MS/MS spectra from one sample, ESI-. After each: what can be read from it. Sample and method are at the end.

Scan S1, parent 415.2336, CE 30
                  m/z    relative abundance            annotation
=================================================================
              59.0138                100.00             C2H3O2-
              87.0090                 24.02             C3H3O3-
              97.0660                 20.29              C6H9O-
             143.0721                 25.46            C7H11O3-
             312.9250                 20.57
             324.0492                 17.47
             387.8499                 19.60
-> Composition C21H35O8-; not identified further. Retention 1154 s.

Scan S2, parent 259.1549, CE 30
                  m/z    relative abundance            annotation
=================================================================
              59.0138                 38.45             C2H3O2-
              73.0294                 20.90             C3H5O2-
              87.0086                100.00             C3H3O3-
             121.0295                 32.71             C7H5O2-
             140.9679                 17.88
             143.0719                 23.49            C7H11O3-
             211.7836                 15.72
             259.1560                 56.05 C13H23O5- precursor
-> Composition C13H23O5-; not identified further. Retention 1154 s.

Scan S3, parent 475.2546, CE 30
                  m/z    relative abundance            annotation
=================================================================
              59.0139                100.00             C2H3O2-
              87.0087                 28.00             C3H3O3-
              97.0663                 21.70              C6H9O-
             398.4828                 23.65
-> Composition C23H39O10-; not identified further. This ion alone may not settle the call. Retention 1154 s.

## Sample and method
Organism or sample type: Caenorhabditis elegans
Instrument: Thermo Orbitrap ID-X Tribrid
Material: whole worms (day 1 adults)
Medium: NGM plates with OP50, 51 mM NaCl
Time: day 1 adult
Genotype: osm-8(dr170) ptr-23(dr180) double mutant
Method: negative mode lipidomics, C18
This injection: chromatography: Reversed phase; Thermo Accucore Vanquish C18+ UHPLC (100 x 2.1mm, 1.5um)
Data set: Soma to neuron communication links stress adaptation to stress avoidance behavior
